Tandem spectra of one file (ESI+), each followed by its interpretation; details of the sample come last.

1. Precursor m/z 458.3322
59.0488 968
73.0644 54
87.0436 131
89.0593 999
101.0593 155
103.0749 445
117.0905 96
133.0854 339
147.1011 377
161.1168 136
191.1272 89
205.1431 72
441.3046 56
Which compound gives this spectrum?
Ion C21H48NO9+, likely [M+NH4]+ of C21H44O9; structure open. Likely class: Organooxygen compounds. (p = 0.97). Observed at 1.1 min. Energy setting: 35.
Annotated peaks: 59.0488 = C3H7O+; 73.0644 = C4H9O+; 87.0436 = C4H7O2+; 89.0593 = C4H9O2+; 101.0593 = C5H9O2+; 103.0749 = C5H11O2+; 117.0905 = C6H13O2+; 133.0854 = C6H13O3+; 147.1011 = C7H15O3+; 161.1168 = C8H17O3+; 191.1272 = C9H19O4+; 205.1431 = C10H21O4+; 441.3046 = C21H45O9+
Candidates for C21H44O9 [M+NH4]+, with the chance of each: CCCCOCCOCCOCCOCCOCCOCCOCCOCCOC 0.17; none of these 0.83

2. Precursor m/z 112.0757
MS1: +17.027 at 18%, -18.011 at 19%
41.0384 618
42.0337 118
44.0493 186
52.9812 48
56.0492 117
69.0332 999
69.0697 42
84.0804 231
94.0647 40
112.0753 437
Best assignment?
Composition C6H10NO+; not identified further. (p = 1.00). Observed at 0.5 min. Energy setting: 35.
Annotated peaks: 41.0384 = C3H5+; 42.0337 = C2H4N+; 44.0493 = C2H6N+; 56.0492 = C3H6N+; 69.0332 = C4H5O+; 69.0697 = C5H9+; 84.0804 = C5H10N+; 94.0647 = C6H8N+; 112.0753 = C6H10NO+ precursor

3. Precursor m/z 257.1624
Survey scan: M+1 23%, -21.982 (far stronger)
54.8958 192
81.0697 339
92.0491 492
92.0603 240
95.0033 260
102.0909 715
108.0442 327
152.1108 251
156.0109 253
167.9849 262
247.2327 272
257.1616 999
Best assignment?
Ion C14H22N2NaO+, likely [M+Na]+ of C14H22N2O; structure open. This ion alone may not settle the call. (p = 0.92). Observed at 1.2 min. Energy setting: 35.
Annotated peaks: 81.0697 = C6H9+; 92.0491 = C6H6N+; 102.0909 = C5H12NO+; 108.0442 = C6H6NO+; 257.1616 = C14H22N2NaO+ precursor

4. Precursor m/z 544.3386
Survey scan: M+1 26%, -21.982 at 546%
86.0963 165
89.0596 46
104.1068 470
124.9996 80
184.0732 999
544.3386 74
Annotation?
Composition C26H52NNaO7P+; not identified further. Likely class: Glycerophospholipids. This ion alone may not settle the call. (p = 0.95). Observed at 1.2 min. Energy setting: 35.
Annotated peaks: 86.0963 = C5H12N+; 104.1068 = C5H14NO+; 544.3386 = C26H52NNaO7P+ precursor

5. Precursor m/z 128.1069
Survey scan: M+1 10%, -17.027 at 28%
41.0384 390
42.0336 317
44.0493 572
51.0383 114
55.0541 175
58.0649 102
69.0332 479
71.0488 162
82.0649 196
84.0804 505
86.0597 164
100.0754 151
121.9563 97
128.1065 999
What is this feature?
Composition C7H14NO+; not identified further. (p = 0.99). Observed at 0.1 min. Energy setting: 35.
Annotated peaks: 41.0384 = C3H5+; 42.0336 = C2H4N+; 44.0493 = C2H6N+; 55.0541 = C4H7+; 58.0649 = C3H8N+; 69.0332 = C4H5O+; 71.0488 = C4H7O+; 82.0649 = C5H8N+; 84.0804 = C5H10N+; 86.0597 = C4H8NO+; 100.0754 = C5H10NO+; 128.1065 = C7H14NO+ precursor

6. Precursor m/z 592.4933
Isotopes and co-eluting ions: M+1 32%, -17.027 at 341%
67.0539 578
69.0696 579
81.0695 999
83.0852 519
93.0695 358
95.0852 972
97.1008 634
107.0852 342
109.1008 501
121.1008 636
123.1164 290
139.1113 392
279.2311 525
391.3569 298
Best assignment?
Ion C36H66NO5+, likely [M+NH4]+ of C36H62O5; structure open. (p = 0.75). Observed at 1.3 min. Energy setting: 35.
Annotated peaks: 67.0539 = C5H7+; 69.0696 = C5H9+; 81.0695 = C6H9+; 83.0852 = C6H11+; 93.0695 = C7H9+; 95.0852 = C7H11+; 97.1008 = C7H13+; 107.0852 = C8H11+; 109.1008 = C8H13+; 121.1008 = C9H13+; 123.1164 = C9H15+; 139.1113 = C9H15O+; 279.2311 = C18H31O2+; 391.3569 = C26H47O2+

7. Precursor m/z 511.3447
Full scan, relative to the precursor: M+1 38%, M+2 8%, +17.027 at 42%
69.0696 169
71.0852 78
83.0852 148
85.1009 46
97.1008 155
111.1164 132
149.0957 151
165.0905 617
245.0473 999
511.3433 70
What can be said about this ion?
Ion C29H51O5S+, likely [M+H]+ of C29H50O5S; structure open. Likely class: Prenol lipids. (p = 0.92). Observed at 0.8 min. Energy setting: 35.
Annotated peaks: 69.0696 = C5H9+; 71.0852 = C5H11+; 83.0852 = C6H11+; 85.1009 = C6H13+; 97.1008 = C7H13+; 111.1164 = C8H15+; 149.0957 = C10H13O+; 165.0905 = C10H13O2+; 245.0473 = C10H13O5S+; 511.3433 = C29H51O5S+ precursor
Candidates for C29H50O5S [M+H]+, with the chance of each: Cc1c(C)c2c(c(C)c1OS(=O)(=O)O)CCC(C)(CCCC(C)CCCC(C)CCCC(C)C)O2 (in silico) 0.19; none of these 0.81

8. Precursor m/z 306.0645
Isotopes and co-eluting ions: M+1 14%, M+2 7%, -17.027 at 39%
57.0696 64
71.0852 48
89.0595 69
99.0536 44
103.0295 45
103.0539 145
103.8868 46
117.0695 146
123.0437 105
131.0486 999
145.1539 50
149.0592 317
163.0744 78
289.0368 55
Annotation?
Level 4: C11H16NO7S+. Observed at 0.8 min. Energy setting: 35.
Annotated peaks: 57.0696 = C4H9+; 71.0852 = C5H11+; 89.0595 = C4H9O2+; 103.0539 = C8H7+; 117.0695 = C9H9+; 123.0437 = C7H7O2+; 131.0486 = C9H7O+; 149.0592 = C9H9O2+; 163.0744 = C10H11O2+; 289.0368 = C11H13O7S+

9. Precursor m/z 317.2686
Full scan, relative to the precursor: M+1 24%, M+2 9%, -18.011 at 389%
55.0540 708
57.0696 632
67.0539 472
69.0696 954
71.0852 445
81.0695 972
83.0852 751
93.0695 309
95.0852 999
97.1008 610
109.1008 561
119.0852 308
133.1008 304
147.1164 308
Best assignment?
Tentative: 9,10-Dihydroxystearic acid (C18H36O4, [M+H]+), CCCCCCCCC(O)C(O)CCCCCCCC(=O)O, or a close isomer. Branching and double-bond position are not determined by this spectrum. Class: Fatty Acyls. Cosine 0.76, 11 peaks. Observed at 1.3 min. Energy setting: 35.
Annotated peaks: 55.0540 = C4H7+; 57.0696 = C4H9+; 67.0539 = C5H7+; 69.0696 = C5H9+; 71.0852 = C5H11+; 81.0695 = C6H9+; 83.0852 = C6H11+; 95.0852 = C7H11+; 97.1008 = C7H13+; 109.1008 = C8H13+

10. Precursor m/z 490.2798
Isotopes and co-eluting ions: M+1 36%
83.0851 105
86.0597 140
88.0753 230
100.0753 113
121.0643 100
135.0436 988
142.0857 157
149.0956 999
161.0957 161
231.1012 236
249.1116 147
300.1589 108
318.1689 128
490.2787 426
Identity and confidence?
Composition C27H40NO7+; not identified further. (p = 0.95). Observed at 0.6 min. Energy setting: 35.
Annotated peaks: 83.0851 = C6H11+; 86.0597 = C4H8NO+; 88.0753 = C4H10NO+; 100.0753 = C5H10NO+; 121.0643 = C8H9O+; 135.0436 = C8H7O2+; 142.0857 = C7H12NO2+; 149.0956 = C10H13O+; 161.0957 = C11H13O+; 231.1012 = C14H15O3+; 249.1116 = C14H17O4+; 300.1589 = C18H22NO3+; 318.1689 = C18H24NO4+; 490.2787 = C27H40NO7+ precursor

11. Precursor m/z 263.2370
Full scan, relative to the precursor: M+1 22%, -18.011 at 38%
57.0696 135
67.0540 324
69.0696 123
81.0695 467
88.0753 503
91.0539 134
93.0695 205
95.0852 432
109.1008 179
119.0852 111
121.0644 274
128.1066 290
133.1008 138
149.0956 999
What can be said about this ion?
Composition C18H31O+; not identified further. May be an in-source fragment. (p = 0.99). Observed at 1.3 min. Energy setting: 35.
Annotated peaks: 57.0696 = C4H9+; 67.0540 = C5H7+; 69.0696 = C5H9+; 81.0695 = C6H9+; 91.0539 = C7H7+; 93.0695 = C7H9+; 95.0852 = C7H11+; 109.1008 = C8H13+; 119.0852 = C9H11+; 121.0644 = C8H9O+; 133.1008 = C10H13+; 149.0956 = C10H13O+

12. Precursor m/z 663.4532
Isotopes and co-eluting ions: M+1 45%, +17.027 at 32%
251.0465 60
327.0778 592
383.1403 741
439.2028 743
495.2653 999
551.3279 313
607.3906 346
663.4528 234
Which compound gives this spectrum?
Composition C42H64O4P+; not identified further. Likely class: Organic phosphoric acids and derivatives. (p = 1.00). Observed at 0.9 min. Energy setting: 35.
Annotated peaks: 251.0465 = C12H12O4P+; 327.0778 = C18H16O4P+; 383.1403 = C22H24O4P+; 439.2028 = C26H32O4P+; 495.2653 = C30H40O4P+; 551.3279 = C34H48O4P+; 607.3906 = C38H56O4P+; 663.4528 = C42H64O4P+ precursor

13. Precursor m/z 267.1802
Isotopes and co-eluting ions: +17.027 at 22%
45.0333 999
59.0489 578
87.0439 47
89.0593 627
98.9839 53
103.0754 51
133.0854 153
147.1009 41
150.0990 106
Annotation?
Ion C12H27O6+, likely [M+H]+ of C12H26O6; structure open. Likely class: Organooxygen compounds. (p = 0.98). Observed at 1.2 min. Energy setting: 35.
Annotated peaks: 45.0333 = C2H5O+; 59.0489 = C3H7O+; 87.0439 = C4H7O2+; 89.0593 = C4H9O2+; 103.0754 = C5H11O2+; 133.0854 = C6H13O3+; 147.1009 = C7H15O3+

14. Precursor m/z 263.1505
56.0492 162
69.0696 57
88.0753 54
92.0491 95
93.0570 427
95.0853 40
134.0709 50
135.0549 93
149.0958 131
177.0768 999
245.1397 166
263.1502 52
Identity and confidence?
Ion C13H19N4O2+, likely [M+H]+ of C13H18N4O2; structure open. (p = 0.95). Observed at 1.1 min. Energy setting: 35.
Annotated peaks: 56.0492 = C3H6N+; 69.0696 = C5H9+; 88.0753 = C4H10NO+; 92.0491 = C6H6N+; 93.0570 = C6H7N+•; 95.0853 = C7H11+; 134.0709 = C7H8N3+; 135.0549 = C7H7N2O+; 149.0958 = C10H13O+; 177.0768 = C8H9N4O+; 245.1397 = C13H17N4O+; 263.1502 = C13H19N4O2+ precursor

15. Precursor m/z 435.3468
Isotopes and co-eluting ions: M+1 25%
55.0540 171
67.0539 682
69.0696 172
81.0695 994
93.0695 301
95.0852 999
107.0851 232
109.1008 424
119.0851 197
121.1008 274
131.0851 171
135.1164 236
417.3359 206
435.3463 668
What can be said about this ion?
Composition C27H47O4+; not identified further. (p = 0.97). Observed at 1.3 min. Energy setting: 35.
Annotated peaks: 55.0540 = C4H7+; 67.0539 = C5H7+; 69.0696 = C5H9+; 81.0695 = C6H9+; 93.0695 = C7H9+; 95.0852 = C7H11+; 107.0851 = C8H11+; 109.1008 = C8H13+; 119.0851 = C9H11+; 121.1008 = C9H13+; 131.0851 = C10H11+; 135.1164 = C10H15+; 417.3359 = C27H45O3+; 435.3463 = C27H47O4+ precursor

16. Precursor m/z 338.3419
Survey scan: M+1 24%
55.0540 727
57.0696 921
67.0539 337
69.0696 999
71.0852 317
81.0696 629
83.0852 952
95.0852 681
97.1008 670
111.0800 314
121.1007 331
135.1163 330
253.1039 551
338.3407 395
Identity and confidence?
Ion C22H44NO+, likely [M+H]+ of C22H43NO; structure open. Likely class: Fatty Acyls. (p = 0.95). Observed at 0.9 min. Energy setting: 35.
Annotated peaks: 55.0540 = C4H7+; 57.0696 = C4H9+; 67.0539 = C5H7+; 69.0696 = C5H9+; 71.0852 = C5H11+; 81.0696 = C6H9+; 83.0852 = C6H11+; 95.0852 = C7H11+; 97.1008 = C7H13+; 111.0800 = C7H11O+; 121.1007 = C9H13+; 135.1163 = C10H15+; 338.3407 = C22H44NO+ precursor

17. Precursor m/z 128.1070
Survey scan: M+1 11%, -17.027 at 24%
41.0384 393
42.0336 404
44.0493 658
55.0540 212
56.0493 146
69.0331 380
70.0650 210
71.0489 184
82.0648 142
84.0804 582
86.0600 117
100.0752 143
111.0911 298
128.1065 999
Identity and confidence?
Composition C7H14NO+; not identified further. (p = 0.99). Observed at 0.7 min. Energy setting: 35.
Annotated peaks: 41.0384 = C3H5+; 42.0336 = C2H4N+; 44.0493 = C2H6N+; 55.0540 = C4H7+; 56.0493 = C3H6N+; 69.0331 = C4H5O+; 70.0650 = C4H8N+; 71.0489 = C4H7O+; 82.0648 = C5H8N+; 84.0804 = C5H10N+; 86.0600 = C4H8NO+; 100.0752 = C5H10NO+; 128.1065 = C7H14NO+ precursor

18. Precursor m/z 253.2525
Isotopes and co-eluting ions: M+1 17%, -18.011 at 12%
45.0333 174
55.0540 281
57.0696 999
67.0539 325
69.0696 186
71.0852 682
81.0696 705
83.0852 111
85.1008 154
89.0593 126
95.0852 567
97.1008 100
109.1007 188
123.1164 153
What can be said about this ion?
Composition C17H33O+; not identified further. Likely class: Fatty Acyls. (p = 1.00). Observed at 1.3 min. Energy setting: 35.
Annotated peaks: 45.0333 = C2H5O+; 55.0540 = C4H7+; 57.0696 = C4H9+; 67.0539 = C5H7+; 69.0696 = C5H9+; 71.0852 = C5H11+; 81.0696 = C6H9+; 83.0852 = C6H11+; 85.1008 = C6H13+; 95.0852 = C7H11+; 97.1008 = C7H13+; 109.1007 = C8H13+; 123.1164 = C9H15+

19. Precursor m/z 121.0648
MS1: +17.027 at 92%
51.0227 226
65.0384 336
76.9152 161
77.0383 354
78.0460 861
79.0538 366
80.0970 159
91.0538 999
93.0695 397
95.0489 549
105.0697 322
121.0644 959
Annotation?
Composition C8H9O+; not identified further. (p = 1.00). Observed at 0.6 min. Energy setting: 35.
Annotated peaks: 51.0227 = C4H3+; 65.0384 = C5H5+; 77.0383 = C6H5+; 78.0460 = C6H6+•; 79.0538 = C6H7+; 91.0538 = C7H7+; 93.0695 = C7H9+; 95.0489 = C6H7O+; 121.0644 = C8H9O+ precursor

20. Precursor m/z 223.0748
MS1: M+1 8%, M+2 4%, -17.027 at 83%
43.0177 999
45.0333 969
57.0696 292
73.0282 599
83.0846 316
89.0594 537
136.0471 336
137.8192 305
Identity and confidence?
Ion C7H15N2O4S+, likely [M+H]+ of C7H14N2O4S; structure open. (p = 0.79). Observed at 0.8 min. Energy setting: 35.
Annotated peaks: 43.0177 = C2H3O+; 45.0333 = C2H5O+; 57.0696 = C4H9+; 73.0282 = C3H5O2+; 83.0846 = C6H11+; 89.0594 = C4H9O2+

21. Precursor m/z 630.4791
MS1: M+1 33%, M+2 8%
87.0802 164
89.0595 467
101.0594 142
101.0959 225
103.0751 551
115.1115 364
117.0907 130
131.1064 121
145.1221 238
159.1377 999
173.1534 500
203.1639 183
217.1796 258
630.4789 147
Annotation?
Ion C31H68NO11+, likely [M+NH4]+ of C31H64O11; structure open. Likely class: Organooxygen compounds. (p = 0.95). Observed at 1.0 min. Energy setting: 35.
Annotated peaks: 87.0802 = C5H11O+; 89.0595 = C4H9O2+; 101.0594 = C5H9O2+; 101.0959 = C6H13O+; 103.0751 = C5H11O2+; 115.1115 = C7H15O+; 117.0907 = C6H13O2+; 131.1064 = C7H15O2+; 145.1221 = C8H17O2+; 159.1377 = C9H19O2+; 173.1534 = C10H21O2+; 203.1639 = C11H23O3+; 217.1796 = C12H25O3+; 630.4789 = C31H68NO11+ precursor

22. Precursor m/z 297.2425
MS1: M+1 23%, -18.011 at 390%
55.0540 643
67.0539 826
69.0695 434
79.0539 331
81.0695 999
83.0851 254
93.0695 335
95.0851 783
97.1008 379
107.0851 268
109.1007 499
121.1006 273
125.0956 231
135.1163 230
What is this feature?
Composition C18H33O3+; not identified further. (p = 1.00). Observed at 1.3 min. Energy setting: 35.
Annotated peaks: 55.0540 = C4H7+; 67.0539 = C5H7+; 69.0695 = C5H9+; 79.0539 = C6H7+; 81.0695 = C6H9+; 83.0851 = C6H11+; 93.0695 = C7H9+; 95.0851 = C7H11+; 97.1008 = C7H13+; 107.0851 = C8H11+; 109.1007 = C8H13+; 121.1006 = C9H13+; 125.0956 = C8H13O+; 135.1163 = C10H15+

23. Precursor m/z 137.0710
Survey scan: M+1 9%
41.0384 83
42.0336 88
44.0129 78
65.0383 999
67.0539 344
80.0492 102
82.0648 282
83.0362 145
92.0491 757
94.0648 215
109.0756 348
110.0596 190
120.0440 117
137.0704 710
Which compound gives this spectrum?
Composition C7H9N2O+; not identified further. (p = 1.00). Observed at 1.3 min. Energy setting: 35.
Annotated peaks: 41.0384 = C3H5+; 42.0336 = C2H4N+; 44.0129 = CH2NO+; 65.0383 = C5H5+; 67.0539 = C5H7+; 80.0492 = C5H6N+; 82.0648 = C5H8N+; 92.0491 = C6H6N+; 94.0648 = C6H8N+; 109.0756 = C6H9N2+; 110.0596 = C6H8NO+; 120.0440 = C7H6NO+; 137.0704 = C7H9N2O+ precursor

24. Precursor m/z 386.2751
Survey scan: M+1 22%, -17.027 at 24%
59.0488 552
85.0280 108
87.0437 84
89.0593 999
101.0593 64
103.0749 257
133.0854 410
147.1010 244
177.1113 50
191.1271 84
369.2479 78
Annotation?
Ion C17H40NO8+, likely [M+NH4]+ of C17H36O8; structure open. Likely class: Organooxygen compounds. (p = 0.99). Observed at 1.1 min. Energy setting: 35.
Annotated peaks: 59.0488 = C3H7O+; 85.0280 = C4H5O2+; 87.0437 = C4H7O2+; 89.0593 = C4H9O2+; 101.0593 = C5H9O2+; 103.0749 = C5H11O2+; 133.0854 = C6H13O3+; 147.1010 = C7H15O3+; 177.1113 = C8H17O4+; 191.1271 = C9H19O4+; 369.2479 = C17H37O8+

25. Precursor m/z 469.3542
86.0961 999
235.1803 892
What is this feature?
Composition C28H45N4O2+; not identified further. (p = 0.99). Observed at 1.1 min. Energy setting: 35.
Annotated peaks: 86.0961 = C5H12N+; 235.1803 = C14H23N2O+

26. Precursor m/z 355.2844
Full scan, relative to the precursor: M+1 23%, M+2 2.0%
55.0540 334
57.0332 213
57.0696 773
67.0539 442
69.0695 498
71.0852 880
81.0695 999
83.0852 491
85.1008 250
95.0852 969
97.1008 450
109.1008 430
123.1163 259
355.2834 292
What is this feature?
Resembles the [M+H-H2O]+ spectrum of MG 18:1 (m/z 339.2894); the precursor differs by +O. 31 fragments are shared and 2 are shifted. That gives C21H39O4+. Reads as an extra oxygen (hydroxylated or oxidized form). The link is tentative. Observed at 1.0 min. Energy setting: 35.
Annotated peaks: 55.0540 = C4H7+; 57.0332 = C3H5O+; 57.0696 = C4H9+; 67.0539 = C5H7+; 69.0695 = C5H9+; 71.0852 = C5H11+; 81.0695 = C6H9+; 83.0852 = C6H11+; 85.1008 = C6H13+; 95.0852 = C7H11+; 97.1008 = C7H13+; 109.1008 = C8H13+; 123.1163 = C9H15+; 355.2834 = C21H39O4+ precursor

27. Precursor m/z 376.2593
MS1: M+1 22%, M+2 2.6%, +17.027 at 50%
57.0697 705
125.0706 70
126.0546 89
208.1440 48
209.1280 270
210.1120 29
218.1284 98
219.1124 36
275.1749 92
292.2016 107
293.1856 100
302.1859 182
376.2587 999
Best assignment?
Composition C21H34N3O3+; not identified further. Likely class: Benzene and substituted derivatives. (p = 0.97). Observed at 0.9 min. Energy setting: 35.
Annotated peaks: 57.0697 = C4H9+; 125.0706 = C6H9N2O+; 126.0546 = C6H8NO2+; 208.1440 = C11H18N3O+; 209.1280 = C11H17N2O2+; 210.1120 = C11H16NO3+; 218.1284 = C12H16N3O+; 219.1124 = C12H15N2O2+; 275.1749 = C16H23N2O2+; 292.2016 = C16H26N3O2+; 293.1856 = C16H25N2O3+; 302.1859 = C17H24N3O2+; 376.2587 = C21H34N3O3+ precursor

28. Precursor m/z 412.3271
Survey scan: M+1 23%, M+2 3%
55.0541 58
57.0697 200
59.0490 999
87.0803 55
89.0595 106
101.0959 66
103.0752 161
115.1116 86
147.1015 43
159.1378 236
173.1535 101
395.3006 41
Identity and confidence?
Ion C20H46NO7+, likely [M+NH4]+ of C20H42O7; structure open. Likely class: Organooxygen compounds. (p = 0.96). Observed at 1.0 min. Energy setting: 35.
Annotated peaks: 55.0541 = C4H7+; 57.0697 = C4H9+; 59.0490 = C3H7O+; 87.0803 = C5H11O+; 89.0595 = C4H9O2+; 101.0959 = C6H13O+; 103.0752 = C5H11O2+; 115.1116 = C7H15O+; 147.1015 = C7H15O3+; 159.1378 = C9H19O2+; 173.1535 = C10H21O2+

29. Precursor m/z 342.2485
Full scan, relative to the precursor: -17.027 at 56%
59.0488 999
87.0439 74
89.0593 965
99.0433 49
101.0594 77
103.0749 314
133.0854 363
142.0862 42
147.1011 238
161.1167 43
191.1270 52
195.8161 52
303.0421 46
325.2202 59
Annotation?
Ion C15H36NO7+, likely [M+NH4]+ of C15H32O7; structure open. Likely class: Organooxygen compounds. (p = 0.99). Observed at 1.2 min. Energy setting: 35.
Annotated peaks: 59.0488 = C3H7O+; 87.0439 = C4H7O2+; 89.0593 = C4H9O2+; 99.0433 = C5H7O2+; 101.0594 = C5H9O2+; 103.0749 = C5H11O2+; 133.0854 = C6H13O3+; 147.1011 = C7H15O3+; 161.1167 = C8H17O3+; 325.2202 = C15H33O7+
Candidates for C15H32O7 [M+NH4]+, with the chance of each: CCOCCOCCOCCOCCOCCOCCOC 0.11; COCCOCCCOCCOCCOCCOCCOC (in silico) 0.08; OCCCOCCCOCCCOCCOCCOCCO (in silico) 0.03; none of these 0.78

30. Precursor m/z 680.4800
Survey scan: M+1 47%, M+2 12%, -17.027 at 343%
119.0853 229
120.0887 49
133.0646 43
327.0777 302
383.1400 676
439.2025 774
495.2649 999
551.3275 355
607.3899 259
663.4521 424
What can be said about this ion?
[M+NH4]+ of C42H63O4P: Tris(2,4-di-tert-butylphenyl)phosphate, CC(C)(C)c1ccc(OP(=O)(Oc2ccc(C(C)(C)C)cc2C(C)(C)C)Oc2ccc(C(C)(C)C)cc2C(C)(C)C)c(C(C)(C)C)c1, or an isomer much like it. Likely class: Organic phosphoric acids and derivatives. (p = 0.90). Observed at 0.9 min. Energy setting: 35.
Annotated peaks: 119.0853 = C9H11+; 133.0646 = C9H9O+; 327.0777 = C18H16O4P+; 383.1400 = C22H24O4P+; 439.2025 = C26H32O4P+; 495.2649 = C30H40O4P+; 551.3275 = C34H48O4P+; 607.3899 = C38H56O4P+; 663.4521 = C42H64O4P+
Candidates for C42H63O4P [M+NH4]+, with the chance of each: Tris(2,4-di-tert-butylphenyl)phosphate, CC(C)(C)c1ccc(OP(=O)(Oc2ccc(C(C)(C)C)cc2C(C)(C)C)Oc2ccc(C(C)(C)C)cc2C(C)(C)C)c(C(C)(C)C)c1 0.41; none of these 0.59

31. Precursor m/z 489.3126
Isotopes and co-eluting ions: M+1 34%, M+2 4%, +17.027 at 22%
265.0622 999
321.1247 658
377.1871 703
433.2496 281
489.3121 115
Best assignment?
Ion C29H46O4P+, likely [M+H]+ of C29H45O4P; structure open. Likely class: Organic phosphoric acids and derivatives. (p = 0.94). Observed at 0.9 min. Energy setting: 35.
Annotated peaks: 265.0622 = C13H14O4P+; 321.1247 = C17H22O4P+; 377.1871 = C21H30O4P+; 433.2496 = C25H38O4P+; 489.3121 = C29H46O4P+ precursor
Candidates for C29H45O4P [M+H]+, with the chance of each: bis(2,4-ditert-butylphenyl) methyl phosphate, COP(=O)(Oc1ccc(C(C)(C)C)cc1C(C)(C)C)Oc1ccc(C(C)(C)C)cc1C(C)(C)C 0.30; Cc1cc(C(C)(C)C)c(OP(=O)(O)Oc2ccc(C(C)(C)C)cc2C(C)(C)C)c(C(C)(C)C)c1 (in silico) 0.08; none of these 0.62

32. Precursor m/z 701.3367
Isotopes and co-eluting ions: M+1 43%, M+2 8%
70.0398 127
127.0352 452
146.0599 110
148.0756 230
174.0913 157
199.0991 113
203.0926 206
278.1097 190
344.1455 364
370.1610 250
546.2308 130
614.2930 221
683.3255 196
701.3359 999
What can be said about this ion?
C37H42F2N8O4, [M+H]+: Posaconazole or an isomer (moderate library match). CCC(C(C)O)n1ncn(-c2ccc(N3CCN(c4ccc(OCC5COC(Cn6cncn6)(c6ccc(F)cc6F)C5)cc4)CC3)cc2)c1=O. Class: Organoheterocyclic compounds > Diazinanes. Observed at 1.0 min. Energy setting: 35.
Annotated peaks: 278.1097 = C14H14F2N3O+; 614.2930 = C35H38F2N5O3+; 683.3255 = C37H41F2N8O3+; 701.3359 = C37H43F2N8O4+ precursor

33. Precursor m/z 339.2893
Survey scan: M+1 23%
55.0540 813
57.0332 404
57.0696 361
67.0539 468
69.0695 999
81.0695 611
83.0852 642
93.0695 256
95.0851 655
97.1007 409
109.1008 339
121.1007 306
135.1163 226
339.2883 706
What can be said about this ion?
Ion C21H39O3+, likely [M+H-H2O]+ of C21H40O4; structure open. Likely class: Glycerolipids. (p = 0.98). Observed at 0.9 min. Energy setting: 35.
Annotated peaks: 55.0540 = C4H7+; 57.0332 = C3H5O+; 57.0696 = C4H9+; 67.0539 = C5H7+; 69.0695 = C5H9+; 81.0695 = C6H9+; 83.0852 = C6H11+; 93.0695 = C7H9+; 95.0851 = C7H11+; 97.1007 = C7H13+; 109.1008 = C8H13+; 121.1007 = C9H13+; 135.1163 = C10H15+; 339.2883 = C21H39O3+ precursor

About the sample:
Organism: Homo sapiens
MS platform: Thermo Orbitrap Fusion Lumos Tribrid
Material: bone marrow serum
Clinical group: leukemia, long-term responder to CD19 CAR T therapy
Time: day 28 after CAR T infusion
Treatment: CD19 CAR T cell therapy
Method: HILIC positive
This injection: outcome: Long-term responders
Dataset: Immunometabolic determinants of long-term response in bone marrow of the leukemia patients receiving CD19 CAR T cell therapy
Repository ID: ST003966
